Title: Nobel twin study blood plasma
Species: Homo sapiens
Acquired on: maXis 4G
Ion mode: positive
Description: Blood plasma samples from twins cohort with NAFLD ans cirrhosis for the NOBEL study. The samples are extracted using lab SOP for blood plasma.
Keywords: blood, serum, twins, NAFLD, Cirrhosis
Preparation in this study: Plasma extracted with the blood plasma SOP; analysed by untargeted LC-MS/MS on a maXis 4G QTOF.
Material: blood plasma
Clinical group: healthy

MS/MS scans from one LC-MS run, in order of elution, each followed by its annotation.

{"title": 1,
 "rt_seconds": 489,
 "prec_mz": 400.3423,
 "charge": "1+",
 "peaks": [[85.0276, 0.31, "C4H5O2+"], [86.0310, 0.02], [144.1025, 0.05], [160.0582, 0.01], [163.0751, 0.01], [181.0840, 0.01], [184.0739, 0.01], [223.1556, 0.01], [229.1033, 0.01], [283.2711, 0.01], [341.2653, 0.05], [342.2734, 0.01], [371.2715, 0.01], [400.3430, 1.00, "C23H46NO4+ (precursor)"]]}
Interpretation: Lipid: CAR 16:0 (C23H45NO4, [M+H]+).

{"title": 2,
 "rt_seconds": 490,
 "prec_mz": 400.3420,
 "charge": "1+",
 "peaks": [[85.0278, 0.30, "C4H5O2+"], [86.0307, 0.01], [144.1012, 0.02, "C7H14NO2+"], [239.2386, 0.01], [341.2670, 0.05, "C20H37O4+ (loss of C3H9N)"], [342.2721, 0.01], [400.3419, 1.00, "C23H46NO4+ (precursor)"]]}
Interpretation: acylcarnitine; CAR 16:0; C23H45NO4; [M+H]+.

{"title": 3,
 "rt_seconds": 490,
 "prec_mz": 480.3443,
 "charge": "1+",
 "peaks": [[86.0959, 0.12, "C5H12N+"], [104.1061, 0.25, "C5H14NO+"], [124.9998, 0.10, "C2H6O4P+"], [140.0718, 0.01], [143.0147, 0.01], [166.0622, 0.02, "C5H13NO3P+"], [181.0273, 0.06], [184.0726, 0.29], [185.0765, 0.03], [210.9725, 0.01], [240.0975, 0.03], [250.1073, 0.01], [277.2448, 0.01], [318.6593, 0.01], [321.2505, 0.01], [341.3115, 0.02], [403.3222, 0.01], [465.3317, 0.01], [467.3374, 0.02], [477.2952, 0.01], [477.3293, 0.01], [480.3455, 1.00, "C24H51NO6P+ (precursor)"]]}
Interpretation: Likely formula C24H50NO6P ([M+H]+, ion C24H51NO6P+). Class: Glycerophospholipids.

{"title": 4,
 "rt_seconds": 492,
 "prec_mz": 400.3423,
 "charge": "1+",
 "peaks": [[85.0280, 0.25, "C4H5O2+"], [86.0318, 0.02], [109.1023, 0.01], [144.1010, 0.02, "C7H14NO2+"], [163.0723, 0.01], [239.2352, 0.01], [341.2684, 0.05, "C20H37O4+ (loss of C3H9N)"], [342.2726, 0.01], [400.3427, 1.00, "C23H46NO4+ (precursor)"]]}
Interpretation: acylcarnitine; CAR 16:0; C23H45NO4; [M+H]+. Branching and the place of the chain on the backbone are not determined.

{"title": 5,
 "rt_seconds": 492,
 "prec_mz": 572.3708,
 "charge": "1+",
 "peaks": [[86.0932, 0.03], [104.1069, 0.48, "C5H14NO+"], [105.1073, 0.02], [124.9994, 0.12, "C2H6O4P+"], [166.0637, 0.02], [184.0730, 0.96], [185.0751, 0.07], [186.0779, 0.03], [258.1074, 0.02], [389.2989, 0.03], [554.3650, 0.04], [555.3668, 0.02], [572.3730, 1.00, "C30H55NO7P+ (precursor)"]]}
Interpretation: Lipid: LPC 22:4 (C30H54NO7P, [M+H]+).

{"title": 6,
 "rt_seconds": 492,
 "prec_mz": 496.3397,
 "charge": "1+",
 "peaks": [[81.0700, 0.02], [86.0950, 0.04], [104.1061, 0.33, "C5H14NO+"], [105.1100, 0.02], [125.0003, 0.07, "C2H6O4P+"], [155.0050, 0.02], [184.0733, 1.00], [185.0750, 0.04], [186.0772, 0.02], [263.2340, 0.02], [313.2697, 0.03], [337.2735, 0.05, "C21H37O3+ (loss of C3H14NO4P)"], [473.1953, 0.04], [478.3280, 0.07, "C24H49NO6P+ (loss of H2O)"], [493.3143, 0.04], [496.3397, 0.84, "C24H51NO7P+ (precursor)"]]}
Interpretation: Level 3: LPC 16:0 | C24H50NO7P | [M+H]+.

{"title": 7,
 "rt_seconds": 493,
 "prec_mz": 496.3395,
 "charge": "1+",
 "peaks": [[86.0966, 0.10, "C5H12N+"], [104.1066, 0.34, "C5H14NO+"], [124.9997, 0.10, "C2H6O4P+"], [155.0123, 0.05], [184.0735, 1.00], [185.0746, 0.06], [263.2395, 0.02], [313.2792, 0.03], [337.2721, 0.06, "C21H37O3+ (loss of C3H14NO4P)"], [473.2006, 0.04], [478.3217, 0.06], [479.3233, 0.03], [494.3328, 0.04], [496.3405, 0.88, "C24H51NO7P+ (precursor)"]]}
Interpretation: [M+H]+ of LPC 16:0, C24H50NO7P (rule-based lipid annotation).

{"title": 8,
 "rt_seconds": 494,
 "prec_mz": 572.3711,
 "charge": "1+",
 "peaks": [[86.0955, 0.07, "C5H12N+"], [98.9812, 0.02], [104.1065, 0.41, "C5H14NO+"], [124.9984, 0.09], [166.0618, 0.02], [184.0730, 0.70], [185.0748, 0.05], [554.3561, 0.03], [570.3582, 0.03], [572.3718, 1.00, "C30H55NO7P+ (precursor)"]]}
Interpretation: Lipid: LPC 22:4 (C30H54NO7P, [M+H]+).

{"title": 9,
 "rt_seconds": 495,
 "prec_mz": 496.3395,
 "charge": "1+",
 "peaks": [[86.0966, 0.03], [104.0789, 0.02], [104.1076, 0.29, "C5H14NO+"], [105.1075, 0.03], [124.9982, 0.10], [184.0736, 1.00], [185.0784, 0.03], [258.1104, 0.03], [313.2721, 0.05, "C19H37O3+ (loss of C5H14NO4P)"], [337.2743, 0.03], [416.3114, 0.02], [478.3273, 0.10, "C24H49NO6P+ (loss of H2O)"], [493.3159, 0.04], [496.3414, 0.76, "C24H51NO7P+ (precursor)"]]}
Interpretation: LPC 16:0, C24H50NO7P, [M+H]+; lysophosphatidylcholine by its class-specific fragments.

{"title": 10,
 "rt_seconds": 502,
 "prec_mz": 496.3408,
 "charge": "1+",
 "peaks": [[86.0960, 0.13, "C5H12N+"], [98.9913, 0.02], [104.1068, 0.49, "C5H14NO+"], [105.1098, 0.03], [124.9986, 0.20, "C2H6O4P+"], [166.0628, 0.06, "C5H13NO3P+"], [181.0254, 0.09, "C5H10O5P+"], [184.0724, 0.83], [185.0767, 0.04], [240.1003, 0.06], [252.1239, 0.02], [258.1091, 0.05, "C8H21NO6P+"], [313.2769, 0.03], [322.3024, 0.02], [380.2685, 0.02], [478.3295, 0.06, "C24H49NO6P+ (loss of H2O)"], [487.7868, 0.02], [494.3598, 1.00], [496.3416, 0.58, "C24H51NO7P+ (precursor)"]]}
Interpretation: [M+H]+ of LPC 16:0, C24H50NO7P (rule-based lipid annotation).

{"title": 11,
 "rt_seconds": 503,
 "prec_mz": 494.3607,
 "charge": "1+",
 "peaks": [[86.0948, 0.09], [101.0571, 0.02], [104.1071, 0.53, "C5H14NO+"], [124.9988, 0.19, "C2H6O4P+"], [166.0588, 0.02], [181.0250, 0.13, "C5H10O5P+"], [184.0730, 0.73], [185.0751, 0.04], [199.0234, 0.01], [240.1011, 0.03], [258.1059, 0.02], [297.3141, 0.02], [348.8897, 0.02], [391.2948, 0.02], [393.2332, 0.02], [478.3379, 0.03], [494.3615, 1.00, "C25H53NO6P+ (precursor)"]]}
Interpretation: Likely formula C25H52NO6P ([M+H]+, ion C25H53NO6P+). Class: Glycerophospholipids.

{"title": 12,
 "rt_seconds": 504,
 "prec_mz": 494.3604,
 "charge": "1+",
 "peaks": [[86.0955, 0.16, "C5H12N+"], [104.1064, 0.54, "C5H14NO+"], [105.1120, 0.03], [124.9997, 0.23, "C2H6O4P+"], [166.0722, 0.02], [181.0271, 0.09], [184.0736, 0.87], [185.0742, 0.07], [240.0959, 0.12], [284.0672, 0.02], [313.2725, 0.03], [337.2720, 0.02], [340.3593, 0.02], [353.2922, 0.02], [371.2653, 0.05], [372.2725, 0.02], [440.7527, 0.02], [478.3301, 0.08], [490.3106, 0.02], [494.3611, 1.00, "C25H53NO6P+ (precursor)"]]}
Interpretation: Likely formula C25H52NO6P ([M+H]+, ion C25H53NO6P+). Class: Glycerophospholipids.

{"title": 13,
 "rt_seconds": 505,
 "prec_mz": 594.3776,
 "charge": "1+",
 "peaks": [[97.1038, 0.05], [98.9853, 0.05], [104.1072, 0.07, "C5H14NO+"], [124.9985, 0.14, "C2H6O4P+"], [132.9647, 0.05], [184.0723, 1.00], [185.0792, 0.11], [223.0833, 0.05], [230.1231, 0.04], [263.0970, 0.06], [299.0821, 0.06, "C17H16O3P+"], [315.2078, 0.06, "C17H32O3P+"], [325.1125, 0.05], [359.2526, 0.04], [397.7535, 0.04], [408.3255, 0.05, "C28H42NO+ (loss of CH15O8P)"], [493.8611, 0.05], [496.2800, 0.05, "C26H43NO6P+ (loss of C3H14O3)"], [534.2839, 0.05], [591.3884, 0.22], [592.3899, 0.11], [594.3760, 0.46, "C29H57NO9P+ (precursor)"]]}
Interpretation: The ion is C29H57NO9P+. Class: Glycerophospholipids.

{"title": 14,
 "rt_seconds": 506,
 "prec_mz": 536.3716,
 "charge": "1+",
 "peaks": [[83.0868, 0.03], [86.0958, 0.08, "C5H12N+"], [104.1065, 0.49, "C5H14NO+"], [105.1070, 0.04], [121.0987, 0.02], [125.0001, 0.11, "C2H6O4P+"], [184.0731, 1.00], [185.0765, 0.08], [231.0714, 0.02], [289.2388, 0.02], [291.1219, 0.03], [333.2526, 0.02], [377.0955, 0.02], [487.2234, 0.03], [493.8493, 0.02], [505.7879, 0.03], [517.3876, 0.03], [518.3623, 0.05], [523.6755, 0.03], [533.3527, 0.02], [533.8269, 0.02], [536.3728, 0.78, "C27H55NO7P+ (precursor)"]]}
Interpretation: Lipid: LPC 19:1 (C27H54NO7P, [M+H]+). The chain is known only by its carbons and double bonds.

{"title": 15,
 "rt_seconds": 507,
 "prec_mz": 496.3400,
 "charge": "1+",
 "peaks": [[86.0962, 0.09, "C5H12N+"], [104.1065, 0.48, "C5H14NO+"], [125.0016, 0.17], [137.0560, 0.02], [140.0702, 0.02], [155.0115, 0.04], [181.0270, 0.06], [184.0740, 1.00], [185.0763, 0.03], [189.1248, 0.02], [240.0999, 0.06, "C8H19NO5P+"], [258.1066, 0.04], [313.2705, 0.05], [314.2842, 0.02], [334.1908, 0.02], [403.1808, 0.02], [409.1868, 0.02], [478.3218, 0.04], [493.3171, 0.04], [494.2779, 0.02], [494.3578, 0.37], [496.3369, 0.48, "C24H51NO7P+ (precursor)"]]}
Interpretation: [M+H]+ of LPC 16:0, C24H50NO7P (rule-based lipid annotation). Branching and the place of the chain on the backbone are not determined.

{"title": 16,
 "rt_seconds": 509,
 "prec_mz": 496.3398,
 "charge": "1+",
 "peaks": [[86.0585, 0.05], [86.0953, 0.09, "C5H12N+"], [104.1065, 0.80, "C5H14NO+"], [124.9989, 0.23, "C2H6O4P+"], [131.0898, 0.04], [161.1294, 0.02], [163.0149, 0.03], [166.0661, 0.05], [179.0639, 0.02], [184.0727, 1.00], [185.0766, 0.05], [231.1261, 0.02], [234.1901, 0.03], [313.2713, 0.02], [314.8789, 0.02], [400.1910, 0.02], [444.0183, 0.02], [478.3303, 0.07], [488.2734, 0.03], [493.3446, 0.04], [494.3613, 0.23], [496.3409, 0.75, "C24H51NO7P+ (precursor)"]]}
Interpretation: [M+H]+ of LPC 16:0, C24H50NO7P (rule-based lipid annotation).

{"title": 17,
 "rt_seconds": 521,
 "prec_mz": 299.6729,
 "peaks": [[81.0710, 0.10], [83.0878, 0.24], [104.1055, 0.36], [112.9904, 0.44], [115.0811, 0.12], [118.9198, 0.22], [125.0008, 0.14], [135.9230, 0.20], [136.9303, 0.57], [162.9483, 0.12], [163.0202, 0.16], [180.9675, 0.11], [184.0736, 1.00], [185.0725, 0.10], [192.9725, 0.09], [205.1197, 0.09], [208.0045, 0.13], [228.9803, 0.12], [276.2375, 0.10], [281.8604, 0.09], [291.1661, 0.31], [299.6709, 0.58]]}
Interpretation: No annotation.

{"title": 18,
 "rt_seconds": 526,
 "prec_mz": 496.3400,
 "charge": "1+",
 "peaks": [[86.0925, 0.07], [104.1067, 0.34, "C5H14NO+"], [125.0007, 0.08], [140.0486, 0.04], [184.0735, 1.00], [185.0782, 0.07], [221.1221, 0.05], [222.9920, 0.04], [271.1833, 0.04], [299.6847, 0.04], [305.0700, 0.04], [328.2416, 0.04], [330.1433, 0.04], [339.3010, 0.04], [359.2471, 0.04], [419.2469, 0.05], [429.7984, 0.04], [478.3248, 0.12], [479.3398, 0.09], [493.2780, 0.12], [494.2858, 0.08], [496.3413, 0.97, "C24H51NO7P+ (precursor)"]]}
Interpretation: Level 3: LPC 16:0 | C24H50NO7P | [M+H]+.

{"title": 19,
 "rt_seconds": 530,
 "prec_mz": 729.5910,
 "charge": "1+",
 "peaks": [[86.0959, 0.02], [104.1077, 0.03], [124.9999, 0.05, "C2H6O4P+"], [184.0727, 1.00], [185.0777, 0.11], [727.5668, 0.02], [729.5894, 0.15, "C41H82N2O6P+ (precursor)"]]}
Interpretation: SM 36:2;O2, C41H81N2O6P, [M+H]+; sphingomyelin by its class-specific fragments.

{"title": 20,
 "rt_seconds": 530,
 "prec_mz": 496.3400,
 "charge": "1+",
 "peaks": [[87.0432, 0.07, "C4H7O2+"], [89.0609, 0.15], [104.1070, 0.12, "C5H14NO+"], [124.9982, 0.36], [133.0888, 0.07], [135.0788, 0.08], [135.1180, 0.11], [157.0830, 0.09], [184.0722, 0.96], [185.0710, 0.16], [203.9945, 0.10], [263.0904, 0.08], [265.1532, 0.07], [265.2531, 0.10], [313.2762, 0.09], [327.1856, 0.10], [328.2042, 0.11], [332.2132, 0.07], [419.2533, 0.22, "C21H40O6P+ (loss of C3H11NO)"], [458.3944, 0.07], [478.3152, 0.10], [496.3417, 1.00, "C24H51NO7P+ (precursor)"]]}
Interpretation: LPC 16:0, C24H50NO7P, [M+H]+; lysophosphatidylcholine by its class-specific fragments.

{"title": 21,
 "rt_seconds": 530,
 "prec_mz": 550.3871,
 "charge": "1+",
 "peaks": [[86.0969, 0.06, "C5H12N+"], [104.1073, 0.32, "C5H14NO+"], [105.1128, 0.03], [124.9982, 0.10], [184.0737, 0.98], [185.0751, 0.06], [186.0828, 0.03], [258.1064, 0.02], [287.1329, 0.03], [295.0911, 0.02], [367.3259, 0.02], [368.3181, 0.04], [390.1845, 0.02], [425.3057, 0.02], [488.2910, 0.03], [529.3455, 0.02], [532.3754, 0.12, "C28H55NO6P+ (loss of H2O)"], [533.3765, 0.03], [547.3233, 0.03], [547.3679, 0.09], [548.3579, 0.05], [550.3857, 1.00, "C28H57NO7P+ (precursor)"]]}
Interpretation: [M+H]+ of LPC 20:1, C28H56NO7P (rule-based lipid annotation). Double-bond position and branching are not determined.

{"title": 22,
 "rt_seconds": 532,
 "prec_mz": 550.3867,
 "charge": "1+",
 "peaks": [[86.0960, 0.06, "C5H12N+"], [104.1065, 0.36, "C5H14NO+"], [124.9995, 0.11, "C2H6O4P+"], [166.0623, 0.02], [184.0733, 0.90], [185.0760, 0.06], [532.3757, 0.05, "C28H55NO6P+ (loss of H2O)"], [550.3871, 1.00, "C28H57NO7P+ (precursor)"]]}
Interpretation: LPC 20:1, C28H56NO7P, [M+H]+; lysophosphatidylcholine by its class-specific fragments.

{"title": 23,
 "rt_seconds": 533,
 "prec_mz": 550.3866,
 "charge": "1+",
 "peaks": [[86.0960, 0.03, "C5H12N+"], [104.1063, 0.22, "C5H14NO+"], [124.9998, 0.07, "C2H6O4P+"], [184.0730, 0.57], [185.0757, 0.03], [367.3256, 0.01], [532.3750, 0.03, "C28H55NO6P+ (loss of H2O)"], [547.3574, 0.02], [550.3881, 1.00, "C28H57NO7P+ (precursor)"]]}
Interpretation: Level 3: LPC 20:1 | C28H56NO7P | [M+H]+.

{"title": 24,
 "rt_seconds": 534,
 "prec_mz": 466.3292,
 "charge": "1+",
 "peaks": [[104.1066, 0.02], [131.0863, 0.02], [153.0901, 0.01], [155.0094, 0.04, "C3H8O5P+"], [161.1274, 0.01], [184.0702, 0.02], [198.0528, 0.05, "C5H13NO5P+"], [289.2084, 0.02], [294.3154, 0.42, "C20H40N+ (loss of C3H9O6P)"], [295.2281, 0.02], [295.3173, 0.15], [312.3258, 0.18, "C20H42NO+ (loss of C3H7O5P)"], [313.3302, 0.04], [362.2459, 0.02], [392.2910, 0.03, "C20H43NO4P+ (loss of C3H6O2)"], [411.3210, 0.02], [423.2826, 0.05], [424.2889, 0.03], [429.3362, 0.03], [447.3289, 0.02], [448.3195, 0.12], [466.3287, 1.00, "C23H49NO6P+ (precursor)"]]}
Interpretation: Likely formula C23H48NO6P ([M+H]+, ion C23H49NO6P+). Class: Glycerophospholipids.
Candidates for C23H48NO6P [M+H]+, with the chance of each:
CCCCCCCCC=CCCCCCCCCNCCOP(=O)(O)OCC(O)CO (in silico), p=9%
something else, p=91%

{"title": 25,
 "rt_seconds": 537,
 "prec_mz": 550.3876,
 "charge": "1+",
 "peaks": [[86.0966, 0.05, "C5H12N+"], [104.1070, 0.46, "C5H14NO+"], [124.9994, 0.13, "C2H6O4P+"], [157.0626, 0.03], [166.0611, 0.05], [184.0739, 1.00], [185.0592, 0.03], [185.0834, 0.03], [239.1221, 0.03], [333.2251, 0.02], [354.1960, 0.03], [390.0777, 0.03], [391.8398, 0.02], [448.3648, 0.02], [455.9636, 0.02], [527.0079, 0.02], [529.1757, 0.02], [532.3732, 0.04], [533.3864, 0.03], [534.3907, 0.04], [547.3586, 0.10], [550.3903, 0.38, "C28H57NO7P+ (precursor)"]]}
Interpretation: [M+H]+ of LPC 20:1, C28H56NO7P (rule-based lipid annotation).
